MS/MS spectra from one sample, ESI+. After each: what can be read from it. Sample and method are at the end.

Spectrum(id="S1", charge_state="1+", precursor=810.6843, mzs=[184.074,252.269,264.269,265.272,282.280,337.274,376.394,474.371,627.591,630.620,632.636], intensities=[42,20,100,6,9,48,4,9,7,12,7], assignment=["","C17H34N+","C18H34N+","","C18H36NO+","C21H37O3+","C26H50N+","","C39H79O5+","C42H80NO2+","C42H82NO2+"])
HexCer 18:1;O2/24:1, C48H91NO8, [M+H]+; hexosylceramide by its class-specific fragments. Eluted at 24.1 min.

Spectrum(id="S2", charge_state="1+", precursor=858.7544, mzs=[95.085,109.101,121.101,123.117,135.117,137.133,149.133,225.222,245.227,263.237,559.472,561.488,563.503,573.488,575.504,587.503,599.504,601.519], intensities=[19,13,8,10,7,5,6,7,5,15,10,100,8,7,5,7,47,6], assignment=["C7H11+","C8H13+","C9H13+","C9H15+","C10H15+","C10H17+","C11H17+","C15H29O+","C18H29+","C18H31O+","C36H63O4+","C36H65O4+","C36H67O4+","C37H65O4+","C37H67O4+","C38H67O4+","C39H67O4+","C39H69O4+"])
triacylglycerol; TG 51:4; C54H96O6; [M+NH4]+. Eluted at 26.9 min.

Spectrum(id="S3", charge_state="1+", precursor=630.6185, mzs=[250.254,262.253,264.269,280.264], intensities=[12,100,8,19], assignment=["C17H32N+","C18H32N+","C18H34N+","C18H34NO+"])
The ion is C42H80NO2+. Class: Fatty Acyls. Confidence 1.00. Eluted at 24.5 min.

Spectrum(id="S4", charge_state="1+", precursor=844.7385, mzs=[95.085,109.101,121.101,123.117,135.117,263.237,265.253,337.274,339.289,545.457,547.473,549.488,571.473,573.488,575.504,599.504,601.519,603.535], intensities=[33,25,27,21,25,18,15,15,23,48,100,54,33,39,17,44,54,16], assignment=["C7H11+","C8H13+","C9H13+","C9H15+","C10H15+","C18H31O+","C18H33O+","C21H37O3+","C21H39O3+","C35H61O4+","C35H63O4+","C35H65O4+","C37H63O4+","C37H65O4+","C37H67O4+","C39H67O4+","C39H69O4+","C39H71O4+"])
Lipid: TG 50:4 (C53H94O6, [M+NH4]+). Eluted at 26.7 min.

Spectrum(id="S5", charge_state="1+", precursor=607.5661, mzs=[95.085,97.101,109.101,111.117,123.117,125.133,137.133,151.148,249.258,267.268,607.566], intensities=[44,22,35,13,20,3,10,4,5,16,100], assignment=["C7H11+","C7H13+","C8H13+","C8H15+","C9H15+","C9H17+","C10H17+","C11H19+","C18H33+","C18H35O+","precursor"])
The ion is C39H75O4+. Class: Glycerolipids. Confidence 1.00. Eluted at 24.9 min.

Spectrum(id="S6", charge_state="1+", precursor=944.7684, mzs=[91.054,93.070,95.085,105.070,107.085,109.101,119.086,121.101,131.086,133.101,135.117,147.117,203.180,263.237,337.274,599.504,623.505,647.504], intensities=[43,36,57,36,29,37,41,40,33,43,30,26,33,27,47,100,30,46], assignment=["C7H7+","C7H9+","C7H11+","C8H9+","C8H11+","C8H13+","C9H11+","C9H13+","C10H11+","C10H13+","C10H15+","C11H15+","C15H23+","C18H31O+","C21H37O3+","C39H67O4+","C41H67O4+","C43H67O4+"])
Lipid: TG 58:10 (C61H98O6, [M+NH4]+). Eluted at 26.3 min.

Spectrum(id="S7", charge_state="1+", precursor=920.7676, mzs=[91.054,93.070,95.085,105.070,107.086,109.101,119.086,121.101,133.101,135.117,161.133,263.237,337.274,597.488,599.504,623.504,624.508,625.519], intensities=[34,39,65,29,34,42,34,53,38,37,30,34,38,35,71,100,38,48], assignment=["C7H7+","C7H9+","C7H11+","C8H9+","C8H11+","C8H13+","C9H11+","C9H13+","C10H13+","C10H15+","C12H17+","C18H31O+","C21H37O3+","C39H65O4+","C39H67O4+","C41H67O4+","","C41H69O4+"])
Lipid: TG 56:8 (C59H98O6, [M+NH4]+). Eluted at 26.4 min.

Spectrum(id="S8", charge_state="1+", precursor=842.7223, mzs=[93.070,95.085,107.086,109.101,121.101,123.117,135.117,263.237,265.253,339.290,543.441,545.457,547.473,569.457,575.504,599.504,601.519,603.535], intensities=[21,48,16,36,39,29,31,21,26,29,62,69,18,40,100,21,87,45], assignment=["C7H9+","C7H11+","C8H11+","C8H13+","C9H13+","C9H15+","C10H15+","C18H31O+","C18H33O+","C21H39O3+","C35H59O4+","C35H61O4+","C35H63O4+","C37H61O4+","C37H67O4+","C39H67O4+","C39H69O4+","C39H71O4+"])
Lipid: TG 50:5 (C53H92O6, [M+NH4]+). Eluted at 26.4 min.

Spectrum(id="S9", charge_state="1+", precursor=870.7540, mzs=[93.069,95.085,107.085,109.101,121.101,123.117,135.117,149.133,237.221,263.237,526.471,544.482,573.488,574.491,599.505,600.507,836.723,854.731], intensities=[15,43,16,25,31,20,31,18,15,21,14,20,100,89,70,80,13,56], assignment=["C7H9+","C7H11+","C8H11+","C8H13+","C9H13+","C9H15+","C10H15+","C11H17+","C16H29O+","C18H31O+","","","C37H65O4+","","C39H67O4+","","C55H96O5+•",""])
triacylglycerol; TG 52:5; C55H96O6; [M+NH4]+. Eluted at 26.5 min.

Spectrum(id="S10", charge_state="1+", precursor=790.6913, mzs=[95.085,97.101,107.085,109.101,121.101,123.117,135.117,149.133,184.074,247.242,265.253,339.290,491.410,493.426,517.426,547.473,575.504,603.535], intensities=[14,7,6,11,13,6,20,6,7,7,23,18,100,12,12,19,28,87], assignment=["C7H11+","C7H13+","C8H11+","C8H13+","C9H13+","C9H15+","C10H15+","C11H17+","","C18H31+","C18H33O+","C21H39O3+","C31H55O4+","C31H57O4+","C33H57O4+","C35H63O4+","C37H67O4+","C39H71O4+"])
triacylglycerol; TG 46:3; C49H88O6; [M+NH4]+. Eluted at 26.1 min.

Spectrum(id="S11", charge_state="1+", precursor=632.6343, mzs=[252.269,264.269,265.272,278.285,282.280], intensities=[13,100,10,6,21], assignment=["C17H34N+","C18H34N+","","C19H36N+","C18H36NO+"])
The ion is C42H82NO2+. Class: Sphingolipids. Confidence 1.00. Eluted at 25.1 min.

Spectrum(id="S12", charge_state="1+", precursor=790.6911, mzs=[95.085,109.101,121.101,123.117,135.117,137.133,155.143,163.148,184.074,263.237,265.253,491.410,493.426,517.426,519.442,573.488,575.504,601.520], intensities=[28,15,14,11,12,8,14,13,15,16,15,92,100,21,16,11,40,72], assignment=["C7H11+","C8H13+","C9H13+","C9H15+","C10H15+","C10H17+","C10H19O+","C12H19+","","C18H31O+","C18H33O+","C31H55O4+","C31H57O4+","C33H57O4+","C33H59O4+","C37H65O4+","C37H67O4+","C39H69O4+"])
[M+NH4]+ of TG 46:3, C49H88O6 (rule-based lipid annotation). Eluted at 26.0 min.

Spectrum(id="S13", charge_state="1+", precursor=604.6024, mzs=[236.238,252.269,264.269,282.280], intensities=[15,12,100,20], assignment=["C16H30N+","C17H34N+","C18H34N+","C18H36NO+"])
Cer 18:1;O2/22:0, C40H79NO3, [M+H-H2O]+; ceramide by its class-specific fragments. Eluted at 24.4 min.

Spectrum(id="S14", charge_state="1+", precursor=279.1586, mzs=[149.024], intensities=[100], assignment=["C8H5O3+"])
C16H23O4+; most likely C16H22O4 as [M+H]+. No structure assigned. Class: Benzene and substituted derivatives. Confidence 0.96. Eluted at 25.0 min.
Structure candidates for C16H22O4 [M+H]+, most likely first: Dibutyl phthalate, CCCCOC(=O)c1ccccc1C(=O)OCCCC: 30% | Octyl hydrogen phthalate, CCCCCCCCOC(=O)c1ccccc1C(=O)O: 6% | Diisobutyl phthalate, CC(C)COC(=O)c1ccccc1C(=O)OCC(C)C: 4% | something else: 60%

Spectrum(id="S15", charge_state="1+", precursor=632.6342, mzs=[252.269,264.269,282.279], intensities=[12,100,21], assignment=["C17H34N+","C18H34N+","C18H36NO+"])
Lipid: Cer 18:1;O2/24:0 (C42H83NO3, [M+H-H2O]+). Eluted at 25.2 min.

Spectrum(id="S16", charge_state="1+", precursor=646.6495, mzs=[252.269,264.269,265.273,266.285,278.285,279.288,282.279,296.295], intensities=[10,84,6,12,100,7,17,20], assignment=["C17H34N+","C18H34N+","","C18H36N+","C19H36N+","","C18H36NO+","C19H38NO+"])
Fragments are those of a ceramide. Mass fits Cer 43:1;O2, C43H85NO3, as [M+H-H2O]+. Eluted at 25.3 min.

Spectrum(id="S17", charge_state="1+", precursor=866.7218, mzs=[93.070,95.085,107.085,109.101,119.086,121.101,133.101,135.117,161.133,163.148,261.221,337.274,569.457,571.472,573.488,595.472,597.488,599.504], intensities=[30,42,24,30,21,44,24,36,33,21,23,21,68,100,61,47,27,21], assignment=["C7H9+","C7H11+","C8H11+","C8H13+","C9H11+","C9H13+","C10H13+","C10H15+","C12H17+","C12H19+","C18H29O+","C21H37O3+","C37H61O4+","C37H63O4+","C37H65O4+","C39H63O4+","C39H65O4+","C39H67O4+"])
triacylglycerol; TG 52:7; C55H92O6; [M+NH4]+. Eluted at 25.8 min.

Spectrum(id="S18", charge_state="1+", precursor=896.7668, mzs=[93.070,95.085,107.085,109.101,121.101,123.117,133.101,135.117,245.226,247.110,263.237,337.277,339.878,533.001,599.505,671.462,681.345,709.352], intensities=[5,15,4,11,5,5,11,6,8,5,15,6,5,4,100,5,5,5], assignment=["C7H9+","C7H11+","C8H11+","C8H13+","C9H13+","C9H15+","C10H13+","C10H15+","C18H29+","","C18H31O+","","","","C39H67O4+","","",""])
Level 3: TG 54:6 | C57H98O6 | [M+NH4]+. Eluted at 26.6 min.

Spectrum(id="S19", charge_state="1+", precursor=618.6182, mzs=[250.254,252.269,264.269,265.272,282.279], intensities=[8,14,100,10,22], assignment=["C17H32N+","C17H34N+","C18H34N+","","C18H36NO+"])
Fragments are those of a ceramide. Mass fits Cer 18:1;O2/23:0, C41H81NO3, as [M+H-H2O]+. Eluted at 24.7 min.

Spectrum(id="S20", charge_state="1+", precursor=892.7380, mzs=[91.054,93.070,95.085,105.070,107.085,109.101,119.086,121.101,123.117,133.101,135.117,147.117,149.133,161.133,261.221,263.237,595.473,597.488], intensities=[7,15,21,7,14,14,9,22,8,11,18,9,11,10,22,10,45,100], assignment=["C7H7+","C7H9+","C7H11+","C8H9+","C8H11+","C8H13+","C9H11+","C9H13+","C9H15+","C10H13+","C10H15+","C11H15+","C11H17+","C12H17+","C18H29O+","C18H31O+","C39H63O4+","C39H65O4+"])
Level 3: TG 54:8 | C57H94O6 | [M+NH4]+. Only the total of carbons and double bonds is known. Eluted at 25.8 min.

Spectrum(id="S21", charge_state="1+", precursor=896.7668, mzs=[597.673,599.502,600.335,601.408,861.685,879.748,880.491], intensities=[7,88,14,6,6,100,23], assignment=["","C39H67O4+","","","","",""])
triacylglycerol; TG 54:6; C57H98O6; [M+NH4]+. Eluted at 26.6 min.

Spectrum(id="S22", charge_state="1+", precursor=920.7697, mzs=[91.054,93.070,95.085,105.070,107.086,109.101,119.086,121.101,131.086,133.101,135.117,147.117,203.180,263.237,337.274,599.504,601.520,623.504], intensities=[27,20,42,22,18,27,29,30,21,28,21,19,32,22,49,100,22,40], assignment=["C7H7+","C7H9+","C7H11+","C8H9+","C8H11+","C8H13+","C9H11+","C9H13+","C10H11+","C10H13+","C10H15+","C11H15+","C15H23+","C18H31O+","C21H37O3+","C39H67O4+","C39H69O4+","C41H67O4+"])
Lipid: TG 56:8 (C59H98O6, [M+NH4]+). Eluted at 26.5 min.

Spectrum(id="S23", charge_state="1+", precursor=842.7226, mzs=[93.070,95.085,107.085,109.101,121.101,123.117,135.117,149.132,189.164,263.237,337.274,339.289,543.441,545.456,547.473,597.488,599.504,601.519], intensities=[15,36,19,28,32,27,25,15,18,23,38,31,37,81,50,23,49,100], assignment=["C7H9+","C7H11+","C8H11+","C8H13+","C9H13+","C9H15+","C10H15+","C11H17+","C14H21+","C18H31O+","C21H37O3+","C21H39O3+","C35H59O4+","C35H61O4+","C35H63O4+","C39H65O4+","C39H67O4+","C39H69O4+"])
Level 3: TG 50:5 | C53H92O6 | [M+NH4]+. Eluted at 26.2 min.

Spectrum(id="S24", charge_state="1+", precursor=844.7383, mzs=[95.085,109.101,121.101,123.117,135.117,265.253,313.274,339.289,545.456,547.473,549.488,551.504,571.473,573.488,575.503,577.519,601.519,603.535], intensities=[52,37,38,28,31,33,30,32,97,58,44,37,77,35,27,46,50,100], assignment=["C7H11+","C8H13+","C9H13+","C9H15+","C10H15+","C18H33O+","C19H37O3+","C21H39O3+","C35H61O4+","C35H63O4+","C35H65O4+","C35H67O4+","C37H63O4+","C37H65O4+","C37H67O4+","C37H69O4+","C39H69O4+","C39H71O4+"])
Lipid: TG 50:4 (C53H94O6, [M+NH4]+). Eluted at 26.9 min.

Spectrum(id="S25", charge_state="1+", precursor=788.6749, mzs=[93.070,95.085,107.086,109.101,121.101,123.117,135.117,149.133,184.074,185.077,263.237,265.253,337.274,339.290,489.395,491.410,545.456,601.519], intensities=[5,13,6,10,9,7,15,5,100,9,9,9,7,4,32,35,8,52], assignment=["C7H9+","C7H11+","C8H11+","C8H13+","C9H13+","C9H15+","C10H15+","C11H17+","","","C18H31O+","C18H33O+","C21H37O3+","C21H39O3+","C31H53O4+","C31H55O4+","C35H61O4+","C39H69O4+"])
triacylglycerol; TG 46:4; C49H86O6; [M+NH4]+. Only the total of carbons and double bonds is known. Eluted at 25.6 min.

Spectrum(id="S26", charge_state="1+", precursor=279.1587, mzs=[149.024], intensities=[100], assignment=["C8H5O3+"])
C16H23O4+; most likely C16H22O4 as [M+H]+. No structure assigned. Class: Benzene and substituted derivatives. Confidence 0.95. Eluted at 24.7 min.
Structure candidates for C16H22O4 [M+H]+, most likely first: Dibutyl phthalate, CCCCOC(=O)c1ccccc1C(=O)OCCCC: 29% | Octyl hydrogen phthalate, CCCCCCCCOC(=O)c1ccccc1C(=O)O: 7% | Diisobutyl phthalate, CC(C)COC(=O)c1ccccc1C(=O)OCC(C)C: 6% | something else: 58%

Spectrum(id="S27", charge_state="1+", precursor=646.6495, mzs=[252.269,264.269,278.285,282.279,292.300], intensities=[13,100,12,20,5], assignment=["C17H34N+","C18H34N+","C19H36N+","C18H36NO+","C20H38N+"])
[M+H-H2O]+ of Cer 18:1;O2/25:0, C43H85NO3 (rule-based lipid annotation). Eluted at 25.5 min.

Spectrum(id="S28", charge_state="1+", precursor=844.7382, mzs=[95.085,97.101,109.101,121.101,123.117,135.117,149.132,237.222,263.237,544.478,547.473,548.477,573.488,574.490,599.504,600.508,601.520,828.717], intensities=[42,10,30,25,23,19,13,17,20,8,100,58,69,52,33,39,9,32], assignment=["C7H11+","C7H13+","C8H13+","C9H13+","C9H15+","C10H15+","C11H17+","C16H29O+","C18H31O+","","C35H63O4+","","C37H65O4+","","C39H67O4+","","C39H69O4+","C53H96O6+•"])
triacylglycerol; TG 50:4; C53H94O6; [M+NH4]+. Eluted at 26.5 min.

Spectrum(id="S29", charge_state="1+", precursor=650.6438, mzs=[101.883,102.987,109.023,159.878,252.270,264.269,265.815,266.291,282.279,284.905,300.287,334.723,360.297,520.542,614.638,627.273,632.632,650.648], intensities=[6,6,7,8,11,100,7,7,34,6,10,7,7,6,8,9,63,73], assignment=["","","","","","C18H34N+","","","C18H36NO+","","","","","","","","C42H82NO2+ (H2O lost)","precursor"])
[M+H]+ of Cer 18:1;O2/24:0, C42H83NO3 (rule-based lipid annotation). Eluted at 25.1 min.

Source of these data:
Organism: Homo sapiens
Mass spectrometer: LTQ Velos ETD
This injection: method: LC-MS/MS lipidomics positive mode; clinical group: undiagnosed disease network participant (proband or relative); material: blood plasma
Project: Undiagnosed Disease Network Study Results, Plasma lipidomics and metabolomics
